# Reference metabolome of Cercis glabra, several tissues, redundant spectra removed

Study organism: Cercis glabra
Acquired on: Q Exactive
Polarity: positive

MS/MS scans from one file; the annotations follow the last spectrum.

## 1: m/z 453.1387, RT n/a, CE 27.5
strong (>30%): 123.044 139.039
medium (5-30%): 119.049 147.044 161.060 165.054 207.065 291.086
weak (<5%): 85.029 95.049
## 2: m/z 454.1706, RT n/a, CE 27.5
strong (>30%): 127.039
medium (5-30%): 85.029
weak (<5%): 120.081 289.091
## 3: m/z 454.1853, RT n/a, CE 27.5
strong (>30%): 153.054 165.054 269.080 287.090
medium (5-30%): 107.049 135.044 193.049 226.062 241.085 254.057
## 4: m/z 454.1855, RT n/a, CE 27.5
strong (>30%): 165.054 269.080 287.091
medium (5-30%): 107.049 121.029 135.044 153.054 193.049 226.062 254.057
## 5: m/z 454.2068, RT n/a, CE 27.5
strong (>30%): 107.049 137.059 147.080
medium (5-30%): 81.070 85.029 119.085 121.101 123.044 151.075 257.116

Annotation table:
1 (453.1387): C21H25O11+; most likely C21H24O11 as [M+H]+. No structure assigned.
Peaks: m/z 85.029 C4H5O2+ | m/z 95.049 C6H7O+ | m/z 119.049 C8H7O+ | m/z 123.044 C7H7O2+ | m/z 139.039 C7H7O3+ | m/z 147.044 C9H7O2+ | m/z 161.060 C10H9O2+ | m/z 165.054 C9H9O3+ | m/z 207.065 C11H11O4+ | m/z 291.086 C15H15O6+
Possible structures for C21H24O11 [M+H]+ (probability): Catechin 7-O-glucopyranoside, OCC1OC(Oc2cc(O)c3c(c2)OC(c2ccc(O)c(O)c2)C(O)C3)C(O)C(O)C1O, p=0.50 | Catechin-5-O-glucoside, OCC1OC(Oc2cc(O)cc3c2CC(O)C(c2ccc(O)c(O)c2)O3)C(O)C(O)C1O, p=0.17 | Catechin 4'-O-glucopyranoside, OCC1OC(Oc2ccc(C3Oc4cc(O)cc(O)c4CC3O)cc2O)C(O)C(O)C1O, p=0.07 | Catechin 3'-glucoside, OCC1OC(Oc2cc(C3Oc4cc(O)cc(O)c4CC3O)ccc2O)C(O)C(O)C1O, p=0.05 | other, p=0.21
2 (454.1706): Best ion formula, uncertain: C21H28NO10+.
Peaks: m/z 85.029 C4H5O2+ | m/z 127.039 C6H7O3+
3 (454.1853): C25H28NO7+; most likely C25H24O7 as [M+NH4]+. No structure assigned.
Peaks: m/z 107.049 C7H7O+ | m/z 135.044 C8H7O2+ | m/z 153.054 C8H9O3+ | m/z 165.054 C9H9O3+ | m/z 193.049 C10H9O4+ | m/z 226.062 C14H10O3+• | m/z 241.085 C15H13O3+ | m/z 254.057 C15H10O4+• | m/z 269.080 C16H13O4+ | m/z 287.090 C16H15O5+
4 (454.1855): C25H28NO7+; most likely C25H24O7 as [M+NH4]+. No structure assigned.
Peaks: m/z 107.049 C7H7O+ | m/z 121.029 C7H5O2+ | m/z 135.044 C8H7O2+ | m/z 153.054 C8H9O3+ | m/z 165.054 C9H9O3+ | m/z 193.049 C10H9O4+ | m/z 226.062 C14H10O3+• | m/z 254.057 C15H10O4+• | m/z 269.080 C16H13O4+ | m/z 287.091 C16H15O5+
5 (454.2068): C22H32NO9+; most likely C22H28O9 as [M+NH4]+. No structure assigned.
Peaks: m/z 81.070 C6H9+ | m/z 85.029 C4H5O2+ | m/z 107.049 C7H7O+ | m/z 119.085 C9H11+ | m/z 121.101 C9H13+ | m/z 123.044 C7H7O2+ | m/z 137.059 C8H9O2+ | m/z 147.080 C10H11O+ | m/z 151.075 C9H11O2+ | m/z 257.116 C16H17O3+
